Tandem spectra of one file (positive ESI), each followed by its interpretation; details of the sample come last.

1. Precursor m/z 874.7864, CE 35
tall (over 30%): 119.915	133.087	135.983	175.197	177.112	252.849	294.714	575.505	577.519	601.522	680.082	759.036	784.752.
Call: Fragment formulas: 577.519 C37H69O4+, 575.505 C37H67O4+. Lipid: TG 52:3 (C55H100O6, [M+NH4]+). Sum composition; the individual chains are not resolved. Eluted at 1.3 min.

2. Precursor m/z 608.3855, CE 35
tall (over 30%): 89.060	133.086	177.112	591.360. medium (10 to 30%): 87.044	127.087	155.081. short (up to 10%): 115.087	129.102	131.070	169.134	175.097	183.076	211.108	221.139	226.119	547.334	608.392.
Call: Peaks explained: 591.360 C26H55O14+, 177.112 C8H17O4+, 175.097 C8H15O4+, 131.070 C6H11O3+, 89.060 C4H9O2+, 87.044 C4H7O2+. [M+NH4]+ of C26H54O14: HO-PEG13-OH, OCCOCCOCCOCCOCCOCCOCCOCCOCCOCCOCCOCCOCCO. Eluted at 1.6 min.
Structure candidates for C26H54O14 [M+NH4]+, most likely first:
  0.91 HO-PEG13-OH, OCCOCCOCCOCCOCCOCCOCCOCCOCCOCCOCCOCCOCCO
  0.09 something else

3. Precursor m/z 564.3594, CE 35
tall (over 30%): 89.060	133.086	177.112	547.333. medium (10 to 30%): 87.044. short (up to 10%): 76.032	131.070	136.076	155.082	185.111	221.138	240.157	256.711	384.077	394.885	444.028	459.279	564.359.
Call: [M+NH4]+ of C24H50O13. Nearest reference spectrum dodecaethylene glycol, O(CCOCCOCCOCCOCCO)CCOCCOCCOCCOCCOCCOCCO; the fit is partial, so an isomer is as likely. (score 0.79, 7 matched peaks). Eluted at 1.6 min.

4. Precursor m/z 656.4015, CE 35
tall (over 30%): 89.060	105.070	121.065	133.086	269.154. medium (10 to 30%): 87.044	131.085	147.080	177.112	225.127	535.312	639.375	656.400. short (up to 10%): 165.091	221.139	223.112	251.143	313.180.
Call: Fragments: 269.154 C18H21O2+, 121.065 C8H9O+, 105.070 C8H9+, 89.060 C4H9O2+. C34H58NO11+; most likely C34H54O11 as [M+NH4]+. No structure assigned. Eluted at 1.8 min.
Structure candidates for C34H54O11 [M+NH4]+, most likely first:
  0.08 CC(c1ccccc1)c1ccc(OCCOCCOCCOCCOCCOCCOCCOCCOCCOCCO)cc1 (in silico)
  0.03 CC(c1ccccc1)c1ccccc1OCCOCCOCCOCCOCCOCCOCCOCCOCCOCCO (in silico)
  0.89 something else

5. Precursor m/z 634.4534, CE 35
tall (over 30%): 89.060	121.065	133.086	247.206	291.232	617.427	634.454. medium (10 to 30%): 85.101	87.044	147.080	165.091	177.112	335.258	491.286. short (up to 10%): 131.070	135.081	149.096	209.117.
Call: Assigned ions: 617.427 C33H61O10+, 335.258 C21H35O3+, 291.232 C19H31O2+, 247.206 C17H27O+, 121.065 C8H9O+, 89.060 C4H9O2+. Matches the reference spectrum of Nonoxynol-9. Formula C33H60O10, ion [M+NH4]+, structure CCCCCCCCCc1ccc(OCCOCCOCCOCCOCCOCCOCCOCCOCCO)cc1. A positional isomer or stereoisomer could give the same spectrum. Eluted at 2.2 min.

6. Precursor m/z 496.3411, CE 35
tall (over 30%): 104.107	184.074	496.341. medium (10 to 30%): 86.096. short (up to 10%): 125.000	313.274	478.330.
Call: Level 3: LPC 16:0 | C24H50NO7P | [M+H]+. Eluted at 2.4 min.

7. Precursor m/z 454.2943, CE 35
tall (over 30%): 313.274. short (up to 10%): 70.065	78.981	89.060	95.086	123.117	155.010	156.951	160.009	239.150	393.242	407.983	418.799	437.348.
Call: Fragment formulas: 313.274 C19H37O3+, 89.060 C4H9O2+. Level 3: LPE 16:0 | C21H44NO7P | [M+H]+. Eluted at 2.4 min.

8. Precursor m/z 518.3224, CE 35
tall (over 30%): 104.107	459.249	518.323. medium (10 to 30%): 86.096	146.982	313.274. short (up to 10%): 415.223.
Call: The precursor loses C3H9N (trimethylamine) to 459.249. Diagnostic: 104.107 choline. [M+Na]+ of LPC 16:0, C24H50NO7P; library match, given at the level the spectrum supports. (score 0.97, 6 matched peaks). Eluted at 2.5 min.

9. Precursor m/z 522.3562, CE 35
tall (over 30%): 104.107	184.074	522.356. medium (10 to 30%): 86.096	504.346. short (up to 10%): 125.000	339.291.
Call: Peaks explained: 504.346 C26H51NO6P+, 184.074 C5H15NO4P+, 104.107 C5H14NO+, 86.096 C5H12N+. Lipid: LPC 18:1 (C26H52NO7P, [M+H]+). Double-bond position and branching are not determined. Eluted at 2.5 min.

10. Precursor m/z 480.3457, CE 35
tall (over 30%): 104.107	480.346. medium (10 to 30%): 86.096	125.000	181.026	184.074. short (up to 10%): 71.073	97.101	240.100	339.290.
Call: Fragment formulas: 184.074 C5H15NO4P+, 104.107 C5H14NO+, 86.096 C5H12N+. C24H51NO6P+; most likely C24H50NO6P as [M+H]+. No structure assigned. Eluted at 2.5 min.

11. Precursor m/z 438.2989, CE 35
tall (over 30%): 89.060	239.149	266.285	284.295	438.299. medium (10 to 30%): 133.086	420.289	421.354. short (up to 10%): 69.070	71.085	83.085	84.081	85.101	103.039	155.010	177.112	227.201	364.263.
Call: Fragment formulas: 284.295 C18H38NO+, 266.285 C18H36N+, 85.101 C6H13+. Level 3: C21H44NO6P | [M+H]+ | LPE O-16:1 or isomer. Double-bond position and branching are not determined. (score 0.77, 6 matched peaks). Eluted at 2.7 min.

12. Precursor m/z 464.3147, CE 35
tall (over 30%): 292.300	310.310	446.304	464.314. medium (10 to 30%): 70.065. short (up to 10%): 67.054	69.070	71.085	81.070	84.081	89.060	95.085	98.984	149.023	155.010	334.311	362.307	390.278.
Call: Assigned ions: 310.310 C20H40NO+, 292.300 C20H38N+. C23H47NO6P+; most likely C23H46NO6P as [M+H]+. No structure assigned. Class: Glycerophospholipids. Eluted at 2.7 min.
Structure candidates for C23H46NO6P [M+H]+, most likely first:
  0.13 CCCCCC=CCC=CCCCCCCCCNCCOP(=O)(O)OCC(O)CO (in silico)
  0.87 something else

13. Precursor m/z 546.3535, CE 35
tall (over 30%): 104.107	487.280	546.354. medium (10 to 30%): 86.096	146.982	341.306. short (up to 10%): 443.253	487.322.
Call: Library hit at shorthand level: LPC 18:0 | C26H54NO7P | [M+Na]+. Branching and the place of the chain on the backbone are not determined. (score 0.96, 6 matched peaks). Eluted at 2.8 min.

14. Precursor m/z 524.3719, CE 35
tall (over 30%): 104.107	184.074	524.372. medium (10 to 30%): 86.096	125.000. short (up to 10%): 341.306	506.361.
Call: Fragments: 184.074 C5H15NO4P+, 125.000 C2H6O4P+, 104.107 C5H14NO+, 86.096 C5H12N+. Lipid: LPC 18:0 (C26H54NO7P, [M+H]+). The spectrum gives chain length, not branching or attachment site. Eluted at 2.8 min.

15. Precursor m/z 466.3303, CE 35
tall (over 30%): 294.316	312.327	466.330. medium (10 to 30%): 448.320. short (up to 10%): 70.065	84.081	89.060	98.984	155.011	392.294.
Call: Peaks explained: 448.320 C23H47NO5P+, 312.327 C20H42NO+, 294.316 C20H40N+. C23H49NO6P+; most likely C23H48NO6P as [M+H]+. No structure assigned. Class: Glycerophospholipids. Eluted at 3.1 min.

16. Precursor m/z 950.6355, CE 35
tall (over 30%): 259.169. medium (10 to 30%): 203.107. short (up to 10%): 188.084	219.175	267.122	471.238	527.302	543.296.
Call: No annotation. Eluted at 3.1 min.

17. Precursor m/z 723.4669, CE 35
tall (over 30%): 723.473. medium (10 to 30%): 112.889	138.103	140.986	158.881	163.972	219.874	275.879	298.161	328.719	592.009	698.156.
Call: Unknown. Eluted at 3.7 min.

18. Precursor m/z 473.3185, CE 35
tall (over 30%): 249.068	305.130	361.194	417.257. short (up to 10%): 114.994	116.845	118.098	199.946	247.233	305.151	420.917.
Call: Peaks explained: 417.257 C25H38O3P+, 361.194 C21H30O3P+, 305.130 C17H22O3P+, 249.068 C13H14O3P+. C29H46O3P+; most likely C29H45O3P as [M+H]+. No structure assigned. Eluted at 3.9 min.
Structure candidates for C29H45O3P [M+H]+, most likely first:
  0.25 CC(C)(C)c1ccc(OP(C)(=O)Oc2ccc(C(C)(C)C)cc2C(C)(C)C)c(C(C)(C)C)c1
  0.14 bis(2,4-ditert-butylphenyl) methyl phosphite, COP(Oc1ccc(C(C)(C)C)cc1C(C)(C)C)Oc1ccc(C(C)(C)C)cc1C(C)(C)C
  0.11 Cc1cc(C(C)(C)C)c(OP(O)Oc2ccc(C(C)(C)C)cc2C(C)(C)C)c(C(C)(C)C)c1
  0.50 something else

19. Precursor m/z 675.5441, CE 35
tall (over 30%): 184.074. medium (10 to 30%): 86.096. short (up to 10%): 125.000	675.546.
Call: Assigned ions: 184.074 C5H15NO4P+, 86.096 C5H12N+. C37H76N2O6P+; most likely C37H75N2O6P as [M+H]+. No structure assigned. Eluted at 5.3 min.

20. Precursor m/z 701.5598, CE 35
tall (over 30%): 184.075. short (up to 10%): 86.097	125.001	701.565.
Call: [M+H]+ of SM 34:2;O2, C39H77N2O6P. Eluted at 5.4 min.

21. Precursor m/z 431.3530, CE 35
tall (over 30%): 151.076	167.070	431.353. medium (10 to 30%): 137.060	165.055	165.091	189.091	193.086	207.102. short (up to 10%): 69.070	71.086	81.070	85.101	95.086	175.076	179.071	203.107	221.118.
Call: Peaks explained: 167.070 C9H11O3+, 151.076 C9H11O2+. The ion is C28H47O3+. Eluted at 5.6 min.

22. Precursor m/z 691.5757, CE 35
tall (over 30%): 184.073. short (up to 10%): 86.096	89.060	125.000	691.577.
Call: Assigned ions: 184.073 C5H15NO4P+, 125.000 C2H6O4P+, 86.096 C5H12N+. Lipid: SM 33:0;O2 (C38H79N2O6P, [M+H]+). Sum composition; the individual chains are not resolved. Eluted at 6.3 min.

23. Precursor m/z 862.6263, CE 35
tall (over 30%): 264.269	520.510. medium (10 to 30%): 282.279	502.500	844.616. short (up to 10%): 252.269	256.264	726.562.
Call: Fragments: 844.616 C46H86NO12+, 520.510 C34H66NO2+, 264.269 C18H34N+. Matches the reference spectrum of Hex2Cer 18:1;O2/16:0: C46H87NO13, ion [M+H]+. Eluted at 6.4 min.

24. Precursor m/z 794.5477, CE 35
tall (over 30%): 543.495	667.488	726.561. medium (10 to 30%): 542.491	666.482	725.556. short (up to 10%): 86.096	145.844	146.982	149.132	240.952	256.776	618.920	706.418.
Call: Unassigned. Eluted at 6.5 min.

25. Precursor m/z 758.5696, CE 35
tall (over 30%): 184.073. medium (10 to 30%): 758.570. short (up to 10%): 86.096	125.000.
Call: Assigned ions: 184.073 C5H15NO4P+, 125.000 C2H6O4P+, 86.096 C5H12N+. [M+H]+ of PC 34:2, C42H80NO8P. Eluted at 6.7 min.

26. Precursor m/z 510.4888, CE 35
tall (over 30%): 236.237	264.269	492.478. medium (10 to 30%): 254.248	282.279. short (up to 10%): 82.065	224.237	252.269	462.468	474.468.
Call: Fragments: 492.478 C32H62NO2+, 264.269 C18H34N+, 236.237 C16H30N+. Cer 32:1;O2, C32H63NO3, [M+H]+; ceramide by its class-specific fragments. Sum composition; the individual chains are not resolved. Eluted at 6.7 min.

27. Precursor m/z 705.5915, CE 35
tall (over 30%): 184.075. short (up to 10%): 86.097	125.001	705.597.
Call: Assigned ions: 184.075 C12H10NO+, 125.001 C2H6O4P+, 86.097 C5H12N+. The ion is C39H82N2O6P+. Class: Sphingolipids. Eluted at 6.8 min.

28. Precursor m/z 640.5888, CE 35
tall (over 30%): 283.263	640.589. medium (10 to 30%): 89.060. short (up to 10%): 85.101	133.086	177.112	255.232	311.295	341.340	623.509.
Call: Assigned ions: 311.295 C20H39O2+, 283.263 C18H35O2+, 255.232 C16H31O2+, 85.101 C6H13+. Best ion formula, uncertain: C39H78NO5+. Eluted at 6.9 min.

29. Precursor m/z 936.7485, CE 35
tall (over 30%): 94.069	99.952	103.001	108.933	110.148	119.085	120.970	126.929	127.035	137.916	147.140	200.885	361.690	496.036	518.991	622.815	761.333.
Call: Unassigned. Eluted at 7.1 min.

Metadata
Sample origin: Homo sapiens
MS platform: Obitrap ID-X Tribrid
Method: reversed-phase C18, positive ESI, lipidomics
Time: 2-10 days (fresh, pre-placement)
Material: tibial bone
Decomposition stage: Fresh
Clinical group: deceased body donor
Project: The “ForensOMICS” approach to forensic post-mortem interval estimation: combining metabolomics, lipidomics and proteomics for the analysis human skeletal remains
